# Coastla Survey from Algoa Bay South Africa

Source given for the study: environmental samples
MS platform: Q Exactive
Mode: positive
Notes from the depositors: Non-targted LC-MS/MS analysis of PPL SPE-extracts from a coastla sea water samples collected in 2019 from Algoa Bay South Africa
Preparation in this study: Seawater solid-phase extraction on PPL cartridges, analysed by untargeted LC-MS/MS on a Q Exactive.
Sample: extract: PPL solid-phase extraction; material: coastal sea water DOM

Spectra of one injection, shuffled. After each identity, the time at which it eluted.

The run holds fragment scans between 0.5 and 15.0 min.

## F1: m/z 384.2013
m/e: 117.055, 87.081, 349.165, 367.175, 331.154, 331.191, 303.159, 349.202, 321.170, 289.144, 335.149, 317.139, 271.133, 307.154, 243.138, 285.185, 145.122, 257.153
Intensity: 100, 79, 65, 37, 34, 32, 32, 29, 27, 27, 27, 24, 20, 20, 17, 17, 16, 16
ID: Likely formula C19H26O7 ([M+NH4]+, ion C19H30NO7+). Confidence 0.97. Elutes at 6.7 min.
Fragment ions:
- 87.081 C5H11O+
- 117.055 C5H9O3+
- 145.122 C8H17O2+
- 243.138 C16H19O2+
- 257.153 C17H21O2+
- 271.133 C17H19O3+
- 289.144 C17H21O4+
- 303.159 C18H23O4+
- 307.154 C17H23O5+
- 317.139 C18H21O5+
- 321.170 C18H25O5+
- 331.154 C19H23O5+
- 335.149 C18H23O6+
- 349.165 C19H25O6+
- 367.175 C19H27O7+

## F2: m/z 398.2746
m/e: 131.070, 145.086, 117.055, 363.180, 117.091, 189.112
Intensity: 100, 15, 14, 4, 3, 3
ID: Likely formula C18H36O8 ([M+NH4]+, ion C18H40NO8+). Confidence 0.96. Elutes at 7.0 min.
Fragment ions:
- 117.055 C5H9O3+
- 131.070 C6H11O3+
- 145.086 C7H13O3+

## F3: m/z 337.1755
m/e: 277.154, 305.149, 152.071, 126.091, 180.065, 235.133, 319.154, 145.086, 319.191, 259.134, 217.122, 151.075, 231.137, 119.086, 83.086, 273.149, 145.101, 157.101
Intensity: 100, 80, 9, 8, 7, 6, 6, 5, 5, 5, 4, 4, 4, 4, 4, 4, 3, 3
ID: Likely formula C17H24N2O5 ([M+H]+, ion C17H25N2O5+). Confidence 0.90. Elutes at 7.1 min.
Fragment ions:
- 126.091 C7H12NO+
- 145.086 C7H13O3+
- 151.075 C9H11O2+
- 152.071 C8H10NO2+
- 180.065 C9H10NO3+
- 217.122 C14H17O2+
- 235.133 C14H19O3+
- 277.154 C15H21N2O3+
- 305.149 C16H21N2O4+

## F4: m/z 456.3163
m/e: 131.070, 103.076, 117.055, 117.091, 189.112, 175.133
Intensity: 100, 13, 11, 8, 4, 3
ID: Likely formula C21H42O9 ([M+NH4]+, ion C21H46NO9+). Confidence 0.91. Elutes at 7.0 min.
Fragment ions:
- 103.076 C5H11O2+
- 117.055 C5H9O3+
- 117.091 C6H13O2+
- 131.070 C6H11O3+

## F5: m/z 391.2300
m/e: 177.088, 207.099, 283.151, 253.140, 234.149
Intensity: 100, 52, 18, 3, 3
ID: [M+H]+, C15H30N6O6, COCN(COC)c1nc(N(COC)COC)nc(N(COC)COC)n1, Hexa(methoxymethyl)melamine [level 2] No standard was run, so an isomer is possible. Belongs to Organonitrogen compounds. Elutes at 6.9 min.
Fragment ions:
- 177.088 C7H9N6+
- 207.099 C8H11N6O+
- 253.140 C9H21N2O6+

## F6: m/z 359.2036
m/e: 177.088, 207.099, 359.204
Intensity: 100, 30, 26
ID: The ion is C14H27N6O5+. Likely class: Organonitrogen compounds. Confidence 0.97. Elutes at 7.0 min.
Fragment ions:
- 177.088 C7H9N6+
- 359.204 precursor
Chance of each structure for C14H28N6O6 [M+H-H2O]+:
- COCN(CO)c1nc(N(COC)COC)nc(N(COC)COC)n1: 0.30
- not listed: 0.70

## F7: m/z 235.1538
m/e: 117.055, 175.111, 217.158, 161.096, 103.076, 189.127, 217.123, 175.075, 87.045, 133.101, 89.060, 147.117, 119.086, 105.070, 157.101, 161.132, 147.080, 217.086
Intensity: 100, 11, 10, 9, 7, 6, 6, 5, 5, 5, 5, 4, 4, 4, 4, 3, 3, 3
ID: Likely formula C11H22O5 ([M+H]+, ion C11H23O5+). Confidence 0.96. Elutes at 7.0 min.
Fragment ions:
- 87.045 C4H7O2+
- 89.060 C4H9O2+
- 103.076 C5H11O2+
- 117.055 C5H9O3+
- 119.086 C9H11+

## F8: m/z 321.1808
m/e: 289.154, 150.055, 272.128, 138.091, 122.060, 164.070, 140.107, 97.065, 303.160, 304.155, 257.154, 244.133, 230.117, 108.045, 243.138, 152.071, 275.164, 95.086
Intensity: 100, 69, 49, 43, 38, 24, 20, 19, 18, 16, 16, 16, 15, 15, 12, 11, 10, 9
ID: Likely formula C17H24N2O4 ([M+H]+, ion C17H25N2O4+). Confidence 0.81. Elutes at 6.8 min.
Fragment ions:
- 95.086 C7H11+
- 97.065 C6H9O+
- 108.045 C6H6NO+
- 122.060 C7H8NO+
- 138.091 C8H12NO+
- 140.107 C8H14NO+
- 150.055 C8H8NO2+
- 152.071 C8H10NO2+
- 164.070 C9H10NO2+
- 230.117 C14H16NO2+
- 243.138 C16H19O2+
- 244.133 C15H18NO2+
- 272.128 C16H18NO3+
- 289.154 C16H21N2O3+
- 304.155 C17H22NO4+

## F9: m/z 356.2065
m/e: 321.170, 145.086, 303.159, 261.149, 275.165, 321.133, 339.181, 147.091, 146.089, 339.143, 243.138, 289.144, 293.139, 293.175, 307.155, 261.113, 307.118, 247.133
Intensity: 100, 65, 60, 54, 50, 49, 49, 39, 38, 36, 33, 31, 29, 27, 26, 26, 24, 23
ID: Likely formula C18H26O6 ([M+NH4]+, ion C18H30NO6+). Confidence 0.96. Elutes at 6.7 min.
Fragment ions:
- 145.086 C7H13O3+
- 243.138 C16H19O2+
- 247.133 C15H19O3+
- 261.113 C15H17O4+
- 261.149 C16H21O3+
- 275.165 C17H23O3+
- 289.144 C17H21O4+
- 293.139 C16H21O5+
- 293.175 C17H25O4+
- 303.159 C18H23O4+
- 307.155 C17H23O5+
- 321.170 C18H25O5+
- 339.181 C18H27O6+

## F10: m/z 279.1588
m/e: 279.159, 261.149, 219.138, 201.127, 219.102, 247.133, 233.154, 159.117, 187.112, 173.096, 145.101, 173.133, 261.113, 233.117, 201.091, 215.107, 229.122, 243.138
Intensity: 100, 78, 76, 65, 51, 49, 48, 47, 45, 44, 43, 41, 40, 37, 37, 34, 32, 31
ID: The ion is C16H23O4+. Confidence 1.00. Elutes at 6.7 min.
Fragment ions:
- 145.101 C11H13+
- 159.117 C12H15+
- 173.096 C12H13O+
- 173.133 C13H17+
- 187.112 C13H15O+
- 201.091 C13H13O2+
- 201.127 C14H17O+
- 215.107 C14H15O2+
- 219.102 C13H15O3+
- 219.138 C14H19O2+
- 229.122 C15H17O2+
- 233.117 C14H17O3+
- 233.154 C15H21O2+
- 243.138 C16H19O2+
- 247.133 C15H19O3+
- 261.149 C16H21O3+
- 279.159 precursor

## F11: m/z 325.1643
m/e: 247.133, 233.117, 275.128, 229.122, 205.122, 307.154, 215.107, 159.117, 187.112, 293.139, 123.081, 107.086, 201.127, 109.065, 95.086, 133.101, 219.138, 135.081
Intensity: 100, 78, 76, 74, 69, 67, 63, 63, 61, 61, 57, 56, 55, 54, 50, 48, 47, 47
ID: Likely formula C17H24O6 ([M+H]+, ion C17H25O6+). Confidence 0.72. Elutes at 7.3 min.
Fragment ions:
- 95.086 C7H11+
- 107.086 C8H11+
- 109.065 C7H9O+
- 123.081 C8H11O+
- 135.081 C9H11O+
- 159.117 C12H15+
- 187.112 C13H15O+
- 201.127 C14H17O+
- 205.122 C13H17O2+
- 215.107 C14H15O2+
- 219.138 C14H19O2+
- 229.122 C15H17O2+
- 233.117 C14H17O3+
- 247.133 C15H19O3+
- 275.128 C16H19O4+
- 293.139 C16H21O5+
- 307.154 C17H23O5+

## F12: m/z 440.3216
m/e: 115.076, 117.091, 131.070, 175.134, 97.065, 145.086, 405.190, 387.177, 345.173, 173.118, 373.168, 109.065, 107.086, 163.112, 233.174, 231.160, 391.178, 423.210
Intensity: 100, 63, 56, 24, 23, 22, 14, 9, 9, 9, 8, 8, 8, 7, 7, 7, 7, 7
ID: Likely formula C21H42O8 ([M+NH4]+, ion C21H46NO8+). Likely class: Organooxygen compounds. Confidence 0.92. Elutes at 7.2 min.
Fragment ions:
- 97.065 C6H9O+
- 107.086 C8H11+
- 109.065 C7H9O+
- 115.076 C6H11O2+
- 117.091 C6H13O2+
- 131.070 C6H11O3+
- 145.086 C7H13O3+
- 163.112 C11H15O+
- 173.118 C9H17O3+
- 175.134 C9H19O3+
- 233.174 C12H25O4+

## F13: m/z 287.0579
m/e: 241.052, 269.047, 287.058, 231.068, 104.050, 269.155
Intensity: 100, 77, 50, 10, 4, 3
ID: Oxazepam, C15H11ClN2O2, [M+H]+, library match (level 2). SMILES O=C1Nc2ccc(Cl)cc2C(c2ccccc2)=NC1O Regioisomers cannot be ruled out by MS2. Class: Organoheterocyclic compounds > Benzodiazepines. Elutes at 7.2 min.
Fragment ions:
- 104.050 C7H6N+
- 231.068 C13H12ClN2+
- 241.052 C14H10ClN2+
- 269.047 C15H10ClN2O+
- 287.058 precursor

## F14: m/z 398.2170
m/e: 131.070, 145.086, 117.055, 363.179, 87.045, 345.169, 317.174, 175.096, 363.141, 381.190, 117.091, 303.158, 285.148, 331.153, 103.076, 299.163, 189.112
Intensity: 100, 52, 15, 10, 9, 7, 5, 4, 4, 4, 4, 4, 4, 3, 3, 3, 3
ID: Likely formula C20H28O7 ([M+NH4]+, ion C20H32NO7+). Confidence 0.98. Elutes at 6.8 min.
Fragment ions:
- 87.045 C4H7O2+
- 117.055 C5H9O3+
- 131.070 C6H11O3+
- 145.086 C7H13O3+
- 175.096 C8H15O4+
- 317.174 C19H25O4+
- 345.169 C20H25O5+
- 363.179 C20H27O6+

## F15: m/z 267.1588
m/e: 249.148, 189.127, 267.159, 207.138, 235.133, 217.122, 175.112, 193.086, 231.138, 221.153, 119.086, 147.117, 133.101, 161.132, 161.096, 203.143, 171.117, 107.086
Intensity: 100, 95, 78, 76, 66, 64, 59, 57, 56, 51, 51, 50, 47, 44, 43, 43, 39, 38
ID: The ion is C15H23O4+. Confidence 1.00. Elutes at 7.2 min.
Fragment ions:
- 107.086 C8H11+
- 119.086 C9H11+
- 147.117 C11H15+
- 161.096 C11H13O+
- 161.132 C12H17+
- 171.117 C13H15+
- 175.112 C12H15O+
- 189.127 C13H17O+
- 193.086 C11H13O3+
- 203.143 C14H19O+
- 207.138 C13H19O2+
- 217.122 C14H17O2+
- 221.153 C14H21O2+
- 231.138 C15H19O2+
- 235.133 C14H19O3+
- 249.148 C15H21O3+
- 267.159 precursor

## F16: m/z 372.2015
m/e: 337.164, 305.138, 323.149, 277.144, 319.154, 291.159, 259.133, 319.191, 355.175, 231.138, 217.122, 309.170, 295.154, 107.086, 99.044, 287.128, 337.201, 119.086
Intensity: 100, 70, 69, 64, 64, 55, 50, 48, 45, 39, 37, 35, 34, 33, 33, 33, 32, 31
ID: Likely formula C18H26O7 ([M+NH4]+, ion C18H30NO7+). Confidence 0.97. Elutes at 6.8 min.
Fragment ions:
- 99.044 C5H7O2+
- 107.086 C8H11+
- 119.086 C9H11+
- 231.138 C15H19O2+
- 259.133 C16H19O3+
- 277.144 C16H21O4+
- 287.128 C17H19O4+
- 291.159 C17H23O4+
- 295.154 C16H23O5+
- 305.138 C17H21O5+
- 309.170 C17H25O5+
- 319.154 C18H23O5+
- 323.149 C17H23O6+
- 337.164 C18H25O6+
- 355.175 C18H27O7+

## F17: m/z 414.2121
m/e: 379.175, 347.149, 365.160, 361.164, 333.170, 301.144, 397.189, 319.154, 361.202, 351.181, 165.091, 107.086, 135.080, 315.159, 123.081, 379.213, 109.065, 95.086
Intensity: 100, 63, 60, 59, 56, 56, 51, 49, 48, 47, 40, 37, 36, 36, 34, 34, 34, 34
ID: Likely formula C20H28O8 ([M+NH4]+, ion C20H32NO8+). Confidence 0.93. Elutes at 6.9 min.
Fragment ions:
- 95.086 C7H11+
- 107.086 C8H11+
- 109.065 C7H9O+
- 123.081 C8H11O+
- 135.080 C9H11O+
- 165.091 C10H13O2+
- 301.144 C18H21O4+
- 315.159 C19H23O4+
- 319.154 C18H23O5+
- 333.170 C19H25O5+
- 347.149 C19H23O6+
- 351.181 C19H27O6+
- 361.164 C20H25O6+
- 365.160 C19H25O7+
- 379.175 C20H27O7+

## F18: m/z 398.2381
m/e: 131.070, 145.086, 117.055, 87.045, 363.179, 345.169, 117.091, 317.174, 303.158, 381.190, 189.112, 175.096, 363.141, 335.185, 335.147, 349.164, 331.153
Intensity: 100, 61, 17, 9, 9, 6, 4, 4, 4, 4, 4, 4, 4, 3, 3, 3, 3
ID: Likely formula C17H32O9 ([M+NH4]+, ion C17H36NO9+). Likely class: Carboxylic acids and derivatives. Confidence 0.91. Elutes at 6.8 min.
Fragment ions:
- 87.045 C4H7O2+
- 117.055 C5H9O3+
- 117.091 C6H13O2+
- 131.070 C6H11O3+
- 145.086 C7H13O3+

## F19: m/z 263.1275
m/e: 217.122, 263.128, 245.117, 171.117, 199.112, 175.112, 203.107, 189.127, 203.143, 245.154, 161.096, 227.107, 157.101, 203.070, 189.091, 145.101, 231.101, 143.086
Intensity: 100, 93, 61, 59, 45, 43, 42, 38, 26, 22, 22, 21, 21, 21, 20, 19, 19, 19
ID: The ion is C15H19O4+. Likely class: Prenol lipids. Confidence 1.00. Elutes at 7.1 min.
Fragment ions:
- 143.086 C11H11+
- 145.101 C11H13+
- 157.101 C12H13+
- 161.096 C11H13O+
- 171.117 C13H15+
- 175.112 C12H15O+
- 189.091 C12H13O2+
- 189.127 C13H17O+
- 199.112 C14H15O+
- 203.070 C12H11O3+
- 203.107 C13H15O2+
- 217.122 C14H17O2+
- 227.107 C15H15O2+
- 231.101 C14H15O3+
- 245.117 C15H17O3+
- 263.128 precursor

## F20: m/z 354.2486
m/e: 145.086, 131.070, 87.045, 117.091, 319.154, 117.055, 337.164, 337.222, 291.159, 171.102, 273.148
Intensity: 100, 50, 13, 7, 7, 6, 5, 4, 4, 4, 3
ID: Likely formula C16H32O7 ([M+NH4]+, ion C16H36NO7+). Confidence 0.92. Elutes at 6.7 min.
Fragment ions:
- 87.045 C4H7O2+
- 117.055 C5H9O3+
- 117.091 C6H13O2+
- 131.070 C6H11O3+
- 145.086 C7H13O3+
- 337.222 C16H33O7+

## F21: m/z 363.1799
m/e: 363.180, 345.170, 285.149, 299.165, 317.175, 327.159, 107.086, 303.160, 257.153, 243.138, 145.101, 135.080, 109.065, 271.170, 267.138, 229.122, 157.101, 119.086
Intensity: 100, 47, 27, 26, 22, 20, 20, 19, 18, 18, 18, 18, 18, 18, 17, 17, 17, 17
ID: The ion is C20H27O6+. Possibly formed in the source. Confidence 1.00. Elutes at 6.8 min.
Fragment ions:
- 107.086 C8H11+
- 109.065 C7H9O+
- 119.086 C9H11+
- 135.080 C9H11O+
- 145.101 C11H13+
- 157.101 C12H13+
- 229.122 C15H17O2+
- 243.138 C16H19O2+
- 257.153 C17H21O2+
- 267.138 C18H19O2+
- 271.170 C18H23O2+
- 285.149 C18H21O3+
- 299.165 C19H23O3+
- 317.175 C19H25O4+
- 327.159 C20H23O4+
- 345.170 C20H25O5+
- 363.180 precursor

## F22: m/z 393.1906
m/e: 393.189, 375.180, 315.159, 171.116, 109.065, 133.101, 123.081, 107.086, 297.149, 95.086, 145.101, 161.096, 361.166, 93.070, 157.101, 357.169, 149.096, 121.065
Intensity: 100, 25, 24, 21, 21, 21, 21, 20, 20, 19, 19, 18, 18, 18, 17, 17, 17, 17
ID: Likely formula C21H28O7 ([M+H]+, ion C21H29O7+). Likely class: Prenol lipids. Confidence 0.89. Elutes at 7.3 min.
Fragment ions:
- 93.070 C7H9+
- 95.086 C7H11+
- 107.086 C8H11+
- 109.065 C7H9O+
- 121.065 C8H9O+
- 123.081 C8H11O+
- 145.101 C11H13+
- 149.096 C10H13O+
- 157.101 C12H13+
- 161.096 C11H13O+
- 171.116 C13H15+
- 297.149 C19H21O3+
- 315.159 C19H23O4+
- 361.166 C20H25O6+
- 375.180 C21H27O6+
- 393.189 precursor

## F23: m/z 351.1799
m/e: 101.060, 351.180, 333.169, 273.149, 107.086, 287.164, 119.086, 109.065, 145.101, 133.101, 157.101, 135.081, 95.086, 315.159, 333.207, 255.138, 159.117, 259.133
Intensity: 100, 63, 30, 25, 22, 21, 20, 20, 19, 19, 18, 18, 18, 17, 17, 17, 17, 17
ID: Likely formula C19H26O6 ([M+H]+, ion C19H27O6+). Confidence 0.86. Elutes at 7.1 min.
Fragment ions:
- 95.086 C7H11+
- 101.060 C5H9O2+
- 107.086 C8H11+
- 109.065 C7H9O+
- 119.086 C9H11+
- 135.081 C9H11O+
- 145.101 C11H13+
- 157.101 C12H13+
- 159.117 C12H15+
- 255.138 C17H19O2+
- 259.133 C16H19O3+
- 273.149 C17H21O3+
- 287.164 C18H23O3+
- 315.159 C19H23O4+
- 333.169 C19H25O5+
- 351.180 precursor
